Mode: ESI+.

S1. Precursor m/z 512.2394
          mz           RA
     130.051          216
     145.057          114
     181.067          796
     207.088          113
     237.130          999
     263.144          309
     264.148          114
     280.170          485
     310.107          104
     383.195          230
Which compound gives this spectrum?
Ion C24H38N3O7S+, likely [M+H]+ of C24H37N3O7S; structure open. Likely class: Carboxylic acids and derivatives. Observed at 3.8 min.
Possible structures for C24H37N3O7S [M+H]+ (probability): CC(C)(C)c1cc(SCC(NC(=O)CCC(N)C(=O)O)C(=O)NCC(=O)O)cc(C(C)(C)C)c1O (in silico) 0.23 | not listed 0.77
Peak formulas, by exact mass: 263.144 C16H23OS+ | 237.130 C14H21OS+ | 181.067 C10H13OS+ | 130.051 C5H8NO3+

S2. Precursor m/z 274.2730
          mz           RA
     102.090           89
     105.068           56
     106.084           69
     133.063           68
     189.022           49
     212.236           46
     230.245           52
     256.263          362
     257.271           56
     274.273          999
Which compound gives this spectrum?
The ion is C16H36NO2+. Observed at 4.2 min.
Possible structures for C16H32O2 [M+NH4]+ (probability): Palmitic acid, CCCCCCCCCCCCCCCC(=O)O 0.26 | not listed 0.74
Peak formulas, by exact mass: 274.273 C16H36NO2+ (precursor) | 256.263 C16H34NO+ | 230.245 C14H32NO+ | 212.236 C14H30N+ | 102.090 C5H12NO+

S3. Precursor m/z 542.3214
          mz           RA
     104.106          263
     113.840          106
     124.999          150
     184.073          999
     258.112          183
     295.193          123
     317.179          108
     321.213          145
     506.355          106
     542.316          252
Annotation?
Fragments are those of a lysophosphatidylcholine. Mass fits LPC 20:5, C28H48NO7P, as [M+H]+. Observed at 5.3 min.
Peak formulas, by exact mass: 542.316 C28H49NO7P+ (precursor) | 258.112 C15H16NO3+ | 124.999 C2H6O4P+ | 104.106 C5H14NO+

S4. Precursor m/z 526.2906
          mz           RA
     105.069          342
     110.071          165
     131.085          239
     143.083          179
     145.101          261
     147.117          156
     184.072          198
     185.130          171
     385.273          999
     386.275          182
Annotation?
The ion is C27H45NO7P+. Observed at 5.6 min.
Peak formulas, by exact mass: 385.273 C25H37O3+ | 185.130 C14H17+ | 147.117 C11H15+ | 145.101 C11H13+ | 131.085 C10H11+ | 105.069 C8H9+

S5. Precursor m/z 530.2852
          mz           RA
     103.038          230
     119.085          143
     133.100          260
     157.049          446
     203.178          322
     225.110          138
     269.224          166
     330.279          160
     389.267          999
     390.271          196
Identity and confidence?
Ion C26H45NO8P+, likely [M+H]+ of C26H44NO8P; structure open. Likely class: Glycerophospholipids. Observed at 6.0 min.
Possible structures for C26H44NO8P [M+H]+ (probability): CCCCCC=CCC=CCC=CCC=CCCCC(=O)OCC(COP(=O)(O)OCCN)OC=O (in silico) 0.07 | CCCCCC=CCC=CCC=CCC=CCCCC(=O)OC(COC=O)COP(=O)(O)OCCN (in silico) 0.06 | not listed 0.87
Peak formulas, by exact mass: 389.267 C24H37O4+ | 330.279 C22H36NO+ | 269.224 C20H29+ | 225.110 C12H17O4+ | 203.178 C15H23+ | 157.049 C7H9O4+ | 133.100 C10H13+ | 119.085 C9H11+ | 103.038 C4H7O3+

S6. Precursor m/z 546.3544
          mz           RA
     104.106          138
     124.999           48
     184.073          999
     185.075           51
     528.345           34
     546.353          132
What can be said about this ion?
Fragments are those of a lysophosphatidylcholine. Mass fits LPC 20:3, C28H52NO7P, as [M+H]+. Double-bond position and branching are not determined. Observed at 6.0 min.
Peak formulas, by exact mass: 546.353 C28H53NO7P+ (precursor) | 124.999 C2H6O4P+ | 104.106 C5H14NO+

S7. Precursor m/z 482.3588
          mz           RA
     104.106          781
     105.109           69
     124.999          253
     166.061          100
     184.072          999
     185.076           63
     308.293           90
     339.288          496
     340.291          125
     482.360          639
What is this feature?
C24H52NO6P, [M+H]+: LPC O-16:0 or an isomer (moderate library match). The spectrum gives chain length, not branching or attachment site. Belongs to ether lysophosphatidylcholine. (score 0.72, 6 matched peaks). Observed at 6.1 min.
Peak formulas, by exact mass: 482.360 C24H53NO6P+ (precursor) | 124.999 C2H6O4P+ | 104.106 C5H14NO+

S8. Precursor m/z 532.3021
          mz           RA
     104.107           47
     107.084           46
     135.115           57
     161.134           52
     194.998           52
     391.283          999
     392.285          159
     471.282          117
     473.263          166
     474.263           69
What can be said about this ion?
The ion is C26H47NO8P+. Likely class: Glycerophospholipids. Observed at 6.3 min.
Peak formulas, by exact mass: 474.263 C23H41NO7P+ | 473.263 C24H42O7P+ | 471.282 C25H44O6P+ | 391.283 C24H39O4+ | 135.115 C10H15+ | 104.107 C5H14NO+

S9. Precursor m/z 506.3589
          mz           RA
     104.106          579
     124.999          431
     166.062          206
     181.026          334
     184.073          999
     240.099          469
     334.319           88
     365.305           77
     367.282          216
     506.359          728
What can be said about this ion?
Lipid LPC O-18:2 (C26H52NO6P, [M+H]+); chains and positions are not fixed. Observed at 6.5 min.
Peak formulas, by exact mass: 506.359 C26H53NO6P+ (precursor) | 365.305 C23H41O3+ | 181.026 C5H10O5P+ | 166.062 C5H13NO3P+ | 124.999 C2H6O4P+ | 104.106 C5H14NO+

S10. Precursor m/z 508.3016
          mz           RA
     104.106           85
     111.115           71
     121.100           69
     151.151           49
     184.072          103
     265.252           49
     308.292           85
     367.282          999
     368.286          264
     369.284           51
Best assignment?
The ion is C24H47NO8P+. Likely class: Glycerophospholipids. Observed at 6.5 min.
Peak formulas, by exact mass: 367.282 C22H39O4+ | 308.292 C20H38NO+ | 265.252 C18H33O+ | 121.100 C9H13+ | 111.115 C8H15+ | 104.106 C5H14NO+

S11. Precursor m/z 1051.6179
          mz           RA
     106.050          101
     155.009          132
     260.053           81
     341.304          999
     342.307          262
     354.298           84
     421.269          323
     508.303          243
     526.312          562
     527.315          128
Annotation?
The ion is C48H97N2O18P2+. Likely class: Glycerophospholipids. Observed at 6.6 min.
Peak formulas, by exact mass: 354.298 C21H40NO3+ | 155.009 C3H8O5P+ | 106.050 C3H8NO3+

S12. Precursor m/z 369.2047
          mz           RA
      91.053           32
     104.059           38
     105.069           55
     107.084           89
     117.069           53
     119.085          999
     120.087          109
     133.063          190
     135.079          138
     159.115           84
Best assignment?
The ion is C23H29O4+. Likely class: Benzene and substituted derivatives. Observed at 7.3 min.
Possible structures for C23H28O4 [M+H]+ (probability): Cc1ccc(C2OCC3(CO2)COC(c2ccc(C)cc2C)OC3)c(C)c1 0.06 | Cc1cc(C)cc(C2OCC3(CO2)COC(c2cc(C)cc(C)c2)OC3)c1 0.05 | Cc1ccc(C2OCC3(CO2)COC(c2ccc(C)c(C)c2)OC3)cc1C (in silico) 0.05 | Cc1ccc(C)c(C2OCC3(CO2)COC(c2cc(C)ccc2C)OC3)c1 0.04 | Cc1cccc(C)c1C1OCC2(CO1)COC(c1c(C)cccc1C)OC2 0.03 | not listed 0.77
Peak formulas, by exact mass: 159.115 C12H15+ | 135.079 C9H11O+ | 133.063 C9H9O+ | 119.085 C9H11+ | 117.069 C9H9+ | 107.084 C8H11+ | 105.069 C8H9+

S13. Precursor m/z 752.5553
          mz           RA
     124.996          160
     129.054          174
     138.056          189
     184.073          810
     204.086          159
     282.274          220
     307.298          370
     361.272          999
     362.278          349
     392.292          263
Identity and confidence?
Ion formula probably C43H79NO7P+. Observed at 7.4 min.
Peak formulas, by exact mass: 361.272 C23H37O3+ | 307.298 C21H39O+ | 129.054 C6H9O3+

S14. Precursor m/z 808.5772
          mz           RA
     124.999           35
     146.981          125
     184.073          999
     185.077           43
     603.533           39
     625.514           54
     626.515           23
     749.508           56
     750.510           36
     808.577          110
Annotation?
Ion C44H84NNaO8P+; neutral C44H84NO8P, RDBE 4; structure open. Observed at 7.5 min.
Peak formulas, by exact mass: 808.577 C44H84NNaO8P+ (precursor) | 749.508 C41H75NaO8P+ | 146.981 C2H5NaO4P+

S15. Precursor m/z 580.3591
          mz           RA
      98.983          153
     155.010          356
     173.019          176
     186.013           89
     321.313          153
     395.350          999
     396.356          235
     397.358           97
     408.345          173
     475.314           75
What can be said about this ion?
Ion C28H55NO9P+, likely [M+H]+ of C28H54NO9P; structure open. Likely class: Glycerophospholipids. Observed at 7.7 min.
Peak formulas, by exact mass: 475.314 C25H48O6P+ | 408.345 C25H46NO3+ | 395.350 C25H47O3+ | 321.313 C22H41O+ | 173.019 C3H10O6P+ | 155.010 C3H8O5P+ | 98.983 H4O4P+

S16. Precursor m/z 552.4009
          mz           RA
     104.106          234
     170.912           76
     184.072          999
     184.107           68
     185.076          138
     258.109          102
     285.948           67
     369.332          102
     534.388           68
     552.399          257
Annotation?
[M+H]+ of LPC 20:0, C28H58NO7P (rule-based lipid annotation). Observed at 7.7 min.
Peak formulas, by exact mass: 552.399 C28H59NO7P+ (precursor) | 534.388 C28H57NO6P+ | 369.332 C23H45O3+ | 258.109 C8H21NO6P+ | 104.106 C5H14NO+

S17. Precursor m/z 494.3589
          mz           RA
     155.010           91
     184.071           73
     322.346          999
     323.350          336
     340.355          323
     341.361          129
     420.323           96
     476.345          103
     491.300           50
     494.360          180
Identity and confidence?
Lipid LPE O-20:1 (C25H52NO6P, [M+H]+); chains and positions are not fixed. Observed at 7.9 min.
Peak formulas, by exact mass: 494.360 C25H53NO6P+ (precursor) | 476.345 C25H51NO5P+ | 420.323 C22H47NO4P+ | 340.355 C22H46NO+ | 322.346 C22H44N+ | 155.010 C3H8O5P+

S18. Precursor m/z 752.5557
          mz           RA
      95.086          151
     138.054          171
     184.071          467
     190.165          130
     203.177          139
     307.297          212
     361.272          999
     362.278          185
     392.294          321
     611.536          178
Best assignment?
The ion is C43H79NO7P+. Observed at 8.0 min.
Peak formulas, by exact mass: 611.536 C41H71O3+ | 361.272 C23H37O3+ | 307.297 C21H39O+ | 203.177 C15H23+ | 138.054 C7H8NO2+ | 95.086 C7H11+

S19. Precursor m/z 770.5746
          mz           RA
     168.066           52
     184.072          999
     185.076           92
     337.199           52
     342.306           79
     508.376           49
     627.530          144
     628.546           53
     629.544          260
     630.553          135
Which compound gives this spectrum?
The ion is C43H81NO8P+. Likely class: Glycerophospholipids. Observed at 8.3 min.
Peak formulas, by exact mass: 630.553 C37H77NO4P+ | 629.544 C41H73O4+ | 627.530 C41H71O4+ | 508.376 C26H55NO6P+ | 337.199 C19H29O5+ | 168.066 C8H10NO3+

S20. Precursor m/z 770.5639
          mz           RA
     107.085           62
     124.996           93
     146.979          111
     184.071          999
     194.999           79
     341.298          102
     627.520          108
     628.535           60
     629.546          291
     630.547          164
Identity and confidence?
The ion is C43H81NO8P+. Likely class: Glycerophospholipids. Observed at 9.0 min.
Peak formulas, by exact mass: 629.546 C41H73O4+ | 628.535 C37H75NO4P+ | 107.085 C8H11+

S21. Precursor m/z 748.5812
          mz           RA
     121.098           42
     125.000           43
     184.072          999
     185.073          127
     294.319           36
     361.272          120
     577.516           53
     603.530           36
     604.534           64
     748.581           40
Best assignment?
PC 33:0, C41H82NO8P, [M+H]+; phosphatidylcholine by its class-specific fragments. Observed at 9.4 min.
Peak formulas, by exact mass: 748.581 C41H83NO8P+ (precursor) | 577.516 C37H69O4+ | 361.272 C23H37O3+ | 125.000 C2H6O4P+

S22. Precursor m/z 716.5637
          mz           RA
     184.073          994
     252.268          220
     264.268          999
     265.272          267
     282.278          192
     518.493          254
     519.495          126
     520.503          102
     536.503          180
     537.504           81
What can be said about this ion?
[M+H]+ of C40H77NO9. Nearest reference: HexCer 34:1;O3; the fit is partial. Only the total of carbons and double bonds is known. Compound class: hexosylceramide. Observed at 11.1 min.
Peak formulas, by exact mass: 536.503 C34H66NO3+ | 520.503 C34H66NO2+ | 518.493 C34H64NO2+ | 282.278 C18H36NO+ | 264.268 C18H34N+ | 252.268 C17H34N+

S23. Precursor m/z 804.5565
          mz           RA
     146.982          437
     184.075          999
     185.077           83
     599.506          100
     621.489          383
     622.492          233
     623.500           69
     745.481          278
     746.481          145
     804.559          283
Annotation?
The ion is C44H80NNaO8P+. Likely class: Glycerophospholipids. Observed at 12.2 min.
Peak formulas, by exact mass: 621.489 C41H65O4+ | 146.982 C2H5NaO4P+

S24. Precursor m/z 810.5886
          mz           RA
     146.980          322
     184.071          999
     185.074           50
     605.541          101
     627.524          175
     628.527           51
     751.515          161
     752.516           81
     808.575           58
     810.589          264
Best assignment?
The ion is C44H86NNaO8P+. Likely class: Glycerophospholipids. Observed at 12.3 min.
Peak formulas, by exact mass: 810.589 C44H86NNaO8P+ (precursor) | 752.516 C40H76NNaO8P+ | 751.515 C41H77NaO8P+

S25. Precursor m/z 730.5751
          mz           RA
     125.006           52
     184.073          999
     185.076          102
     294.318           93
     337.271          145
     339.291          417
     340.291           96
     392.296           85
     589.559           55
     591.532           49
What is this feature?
The ion is C41H81NO7P+. Likely class: Glycerophospholipids. Observed at 12.4 min.
Peak formulas, by exact mass: 591.532 C38H71O4+ | 337.271 C21H37O3+

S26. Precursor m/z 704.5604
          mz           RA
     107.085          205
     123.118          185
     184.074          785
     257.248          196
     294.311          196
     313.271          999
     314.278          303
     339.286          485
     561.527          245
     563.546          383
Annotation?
Ion formula probably C39H79NO7P+. Likely class: Glycerophospholipids. Observed at 12.4 min.
Peak formulas, by exact mass: 339.286 C21H39O3+ | 313.271 C19H37O3+ | 257.248 C16H33O2+ | 107.085 C8H11+

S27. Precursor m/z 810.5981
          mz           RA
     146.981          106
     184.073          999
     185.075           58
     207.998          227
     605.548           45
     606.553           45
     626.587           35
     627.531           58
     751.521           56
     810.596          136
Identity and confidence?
The ion is C44H86NNaO8P+. Likely class: Glycerophospholipids. Observed at 16.3 min.
Peak formulas, by exact mass: 810.596 C44H86NNaO8P+ (precursor) | 751.521 C41H77NaO8P+ | 207.998 C3H8NNaO6P+ | 146.981 C2H5NaO4P+

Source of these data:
Organism or sample type: Homo sapiens
Mass spectrometer: maXis
Study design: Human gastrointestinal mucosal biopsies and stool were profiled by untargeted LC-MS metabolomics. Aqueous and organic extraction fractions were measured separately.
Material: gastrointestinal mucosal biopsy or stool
Method: organic extract, maXis
Project: Human dataset
